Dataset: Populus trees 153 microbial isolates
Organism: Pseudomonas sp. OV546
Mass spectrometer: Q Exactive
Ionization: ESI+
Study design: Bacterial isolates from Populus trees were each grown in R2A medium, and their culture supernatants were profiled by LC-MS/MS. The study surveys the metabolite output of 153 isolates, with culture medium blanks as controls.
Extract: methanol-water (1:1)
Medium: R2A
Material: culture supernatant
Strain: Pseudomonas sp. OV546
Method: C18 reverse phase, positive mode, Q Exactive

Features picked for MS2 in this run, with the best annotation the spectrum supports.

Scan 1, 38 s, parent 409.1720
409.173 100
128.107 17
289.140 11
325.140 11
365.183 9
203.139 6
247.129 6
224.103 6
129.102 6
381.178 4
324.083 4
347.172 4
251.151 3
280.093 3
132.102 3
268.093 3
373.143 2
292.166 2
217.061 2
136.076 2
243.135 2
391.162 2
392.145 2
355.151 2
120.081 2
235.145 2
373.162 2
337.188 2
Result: Best ion formula, uncertain: C18H25N4O7+.
Peaks:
128.107 = C7H14NO+
132.102 = C6H14NO2+
203.139 = C9H19N2O3+
217.061 = C11H9N2O3+ (C7H16N2O4 lost)
224.103 = C10H14N3O3+ (C8H11NO4 lost)
235.145 = C13H19N2O2+ (C5H6N2O5 lost)
243.135 = C11H19N2O4+ (C7H6N2O3 lost)
247.129 = C10H19N2O5+ (C8H6N2O2 lost)
251.151 = C12H19N4O2+ (C6H6O5 lost)
268.093 = C11H14N3O5+ (C7H11NO2 lost)
280.093 = C12H14N3O5+ (C6H11NO2 lost)
289.140 = C12H21N2O6+ (C6H4N2O lost)
292.166 = C15H22N3O3+ (C3H3NO4 lost)
324.083 = C13H14N3O7+ (C5H11N lost)
325.140 = C15H21N2O6+ (C3H4N2O lost)
337.188 = C16H25N4O4+ (C2O3 lost)
347.172 = C17H23N4O4+ (CH2O3 lost)
355.151 = C16H23N2O7+ (C2H2N2 lost)
365.183 = C17H25N4O5+ (CO2 lost)
381.178 = C17H25N4O6+ (CO lost)
391.162 = C18H23N4O6+ (H2O lost)
392.145 = C18H22N3O7+ (NH3 lost)
409.173 = C18H25N4O7+ (precursor)

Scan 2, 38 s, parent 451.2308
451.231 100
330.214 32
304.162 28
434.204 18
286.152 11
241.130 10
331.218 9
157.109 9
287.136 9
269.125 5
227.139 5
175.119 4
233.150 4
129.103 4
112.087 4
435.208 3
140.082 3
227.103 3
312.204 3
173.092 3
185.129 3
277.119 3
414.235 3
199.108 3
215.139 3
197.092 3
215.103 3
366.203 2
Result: Likely formula C20H30N6O6 ([M+H]+, ion C20H31N6O6+).
Structure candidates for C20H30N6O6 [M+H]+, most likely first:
0.49 Arg-Glu-Phe, NC(N)=NCCCC(N)C(=O)NC(CCC(=O)O)C(=O)NC(Cc1ccccc1)C(=O)O
0.51 something else
Peaks:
112.087 = C5H10N3+
140.082 = C6H10N3O+
157.109 = C6H13N4O+
173.092 = C7H13N2O3+
175.119 = C6H15N4O2+
185.129 = C9H17N2O2+
197.092 = C9H13N2O3+
199.108 = C9H15N2O3+
215.103 = C9H15N2O4+
215.139 = C10H19N2O3+
227.103 = C10H15N2O4+
227.139 = C11H19N2O3+
233.150 = C10H21N2O4+
241.130 = C10H17N4O3+
269.125 = C11H17N4O4+ (C9H14N2O2 lost)
277.119 = C14H17N2O4+ (C6H14N4O2 lost)
286.152 = C11H20N5O4+ (C9H11NO2 lost)
287.136 = C11H19N4O5+ (C9H12N2O lost)
304.162 = C11H22N5O5+ (C9H9NO lost)
312.204 = C14H26N5O3+ (C6H5NO3 lost)
330.214 = C14H28N5O4+ (C6H3NO2 lost)
366.203 = C18H28N3O5+ (C2H3N3O lost)
434.204 = C20H28N5O6+ (NH3 lost)
451.231 = C20H31N6O6+ (precursor)

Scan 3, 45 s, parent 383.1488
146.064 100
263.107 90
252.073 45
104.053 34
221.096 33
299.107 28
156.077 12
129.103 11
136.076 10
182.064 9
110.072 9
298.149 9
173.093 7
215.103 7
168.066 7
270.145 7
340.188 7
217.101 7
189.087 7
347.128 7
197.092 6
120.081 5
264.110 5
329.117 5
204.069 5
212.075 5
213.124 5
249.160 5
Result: Likely formula C14H26N2O8S ([M+H]+, ion C14H27N2O8S+). Class: Carboxylic acids and derivatives.
Peaks:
104.053 = C4H10NS+
146.064 = C6H12NOS+
168.066 = C8H10NO3+
173.093 = C7H13N2O3+
182.064 = C9H12NOS+
189.087 = C7H13N2O4+ (C7H14O4S lost)
197.092 = C9H13N2O3+ (C5H14O5S lost)
204.069 = C8H14NO3S+ (C6H13NO5 lost)
213.124 = C10H17N2O3+ (C4H10O5S lost)
215.103 = C9H15N2O4+ (C5H12O4S lost)
217.101 = C9H17N2O2S+ (C5H10O6 lost)
221.096 = C8H17N2O3S+ (C6H10O5 lost)
252.073 = C11H12N2O5+•
263.107 = C10H19N2O4S+ (C4H8O4 lost)
298.149 = C11H24NO8+ (C3H3NS lost)
299.107 = C13H19N2O4S+ (CH8O4 lost)
329.117 = C14H21N2O5S+ (3 H2O lost)
347.128 = C14H23N2O6S+ (2 H2O lost)

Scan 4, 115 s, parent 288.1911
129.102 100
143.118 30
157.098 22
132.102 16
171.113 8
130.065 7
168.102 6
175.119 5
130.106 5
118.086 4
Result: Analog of ValylIsoleucine (CCC(C)C(NC(=O)C(N)C(C)C)C(=O)O); mass difference +57.0215, +C2H3NO. Formula C13H25N3O4, [M+H]+. The scaffold is a hypothesis.
Peaks:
132.102 = C6H14NO2+ (C7H12N2O2 lost)
143.118 = C7H15N2O+ (C6H11NO3 lost)

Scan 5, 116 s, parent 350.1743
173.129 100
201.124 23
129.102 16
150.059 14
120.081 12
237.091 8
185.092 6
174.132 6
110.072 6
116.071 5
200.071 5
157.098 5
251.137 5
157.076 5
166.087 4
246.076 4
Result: Likely formula C14H27N3O5S ([M+H]+, ion C14H28N3O5S+). Class: Carboxylic acids and derivatives.
Peaks:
110.072 = C5H8N3+
116.071 = C5H10NO2+
150.059 = C5H12NO2S+
157.076 = C10H9N2+ (C4H19NO5S lost)
157.098 = C7H13N2O2+ (C7H15NO3S lost)
166.087 = C9H12NO2+ (C5H16N2O3S lost)
173.129 = C8H17N2O2+ (C6H11NO3S lost)
185.092 = C8H13N2O3+ (C6H15NO2S lost)
200.071 = C4H14N3O4S+ (C10H14O lost)
201.124 = C9H17N2O3+ (C5H11NO2S lost)
237.091 = C8H17N2O4S+ (C6H11NO lost)

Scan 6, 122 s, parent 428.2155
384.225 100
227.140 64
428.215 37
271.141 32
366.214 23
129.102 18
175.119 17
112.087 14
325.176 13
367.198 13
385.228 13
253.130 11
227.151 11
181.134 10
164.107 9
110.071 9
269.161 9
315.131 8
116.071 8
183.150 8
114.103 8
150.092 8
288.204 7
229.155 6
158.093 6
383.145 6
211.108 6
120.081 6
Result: Ion formula C21H31N3NaO5+; adduct and structure open. Another ion of the same compound would help confirm this.
Peaks:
110.071 = C5H8N3+
112.087 = C5H10N3+
114.103 = C5H12N3+
116.071 = C5H10NO2+
150.092 = C9H12NO+
158.093 = C6H12N3O2+
164.107 = C10H14NO+
181.134 = C10H17N2O+
183.150 = C10H19N2O+
211.108 = C10H15N2O3+
227.140 = C11H19N2O3+
229.155 = C11H21N2O3+ (C10H10NNaO2 lost)
271.141 = C13H21NO5+•
315.131 = C15H20N2NaO4+ (C6H11NO lost)
325.176 = C16H25N2O5+ (C5H6NNa lost)
366.214 = C20H29N3NaO2+ (CH2O3 lost)
367.198 = C20H28N2NaO3+ (CH3NO2 lost)
384.225 = C20H31N3NaO3+ (CO2 lost)
428.215 = C21H31N3NaO5+ (precursor)

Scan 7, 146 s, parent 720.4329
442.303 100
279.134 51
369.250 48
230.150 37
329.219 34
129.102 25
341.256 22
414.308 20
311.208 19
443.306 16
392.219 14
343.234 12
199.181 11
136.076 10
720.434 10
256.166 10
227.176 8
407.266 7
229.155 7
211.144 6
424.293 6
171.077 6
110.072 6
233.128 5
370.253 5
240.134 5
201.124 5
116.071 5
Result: Likely formula C35H57N7O9 ([M+H]+, ion C35H58N7O9+).
Peaks:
110.072 = C5H8N3+
116.071 = C5H10NO2+
171.077 = C7H11N2O3+
199.181 = C11H23N2O+
201.124 = C9H17N2O3+
211.144 = C11H19N2O2+
227.176 = C12H23N2O2+
229.155 = C11H21N2O3+
230.150 = C10H20N3O3+
233.128 = C13H17N2O2+
240.134 = C11H18N3O3+
256.166 = C12H22N3O3+
279.134 = C14H19N2O4+
311.208 = C15H27N4O3+
329.219 = C15H29N4O4+
341.256 = C17H33N4O3+
343.234 = C16H31N4O4+
369.250 = C18H33N4O4+
407.266 = C21H35N4O4+
414.308 = C20H40N5O4+
424.293 = C21H38N5O4+
442.303 = C21H40N5O5+
720.434 = C35H58N7O9+ (precursor)

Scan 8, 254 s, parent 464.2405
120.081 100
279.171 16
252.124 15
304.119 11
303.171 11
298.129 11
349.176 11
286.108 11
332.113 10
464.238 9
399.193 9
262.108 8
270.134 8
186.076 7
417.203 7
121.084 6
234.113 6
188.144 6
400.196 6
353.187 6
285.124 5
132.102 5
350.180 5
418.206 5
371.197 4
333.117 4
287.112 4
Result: Likely formula C23H33N3O7 ([M+H]+, ion C23H34N3O7+).
Peaks:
132.102 = C6H14NO2+
186.076 = C8H12NO4+
188.144 = C13H18N+
234.113 = C13H16NO3+
252.124 = C13H18NO4+
262.108 = C14H16NO4+
270.134 = C13H20NO5+ (C10H14N2O2 lost)
279.171 = C15H23N2O3+ (C8H11NO4 lost)
285.124 = C16H17N2O3+ (C7H17NO4 lost)
286.108 = C16H16NO4+ (C7H18N2O3 lost)
298.129 = C14H20NO6+ (C9H14N2O lost)
303.171 = C17H23N2O3+ (C6H11NO4 lost)
304.119 = C16H18NO5+ (C7H16N2O2 lost)
332.113 = C17H18NO6+ (C6H16N2O lost)
349.176 = C18H25N2O5+ (C5H9NO2 lost)
353.187 = C21H25N2O3+ (C2H9NO4 lost)
371.197 = C21H27N2O4+ (C2H7NO3 lost)
399.193 = C22H27N2O5+ (CH7NO2 lost)
417.203 = C22H29N2O6+ (CH5NO lost)
464.238 = C23H34N3O7+ (precursor)

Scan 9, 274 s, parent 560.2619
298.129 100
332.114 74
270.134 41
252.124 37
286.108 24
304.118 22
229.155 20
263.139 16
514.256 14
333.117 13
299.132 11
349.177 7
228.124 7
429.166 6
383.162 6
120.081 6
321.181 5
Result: Likely formula C28H37N3O9 ([M+H]+, ion C28H38N3O9+). Class: Carboxylic acids and derivatives.
Peaks:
228.124 = C11H18NO4+
229.155 = C11H21N2O3+
252.124 = C13H18NO4+
263.139 = C14H19N2O3+
270.134 = C13H20NO5+
286.108 = C16H16NO4+
298.129 = C14H20NO6+
304.118 = C16H18NO5+
321.181 = C17H25N2O4+
332.114 = C17H18NO6+
349.177 = C18H25N2O5+
383.162 = C21H23N2O5+ (C7H15NO4 lost)
429.166 = C22H25N2O7+ (C6H13NO2 lost)
514.256 = C27H36N3O7+ (CH2O2 lost)
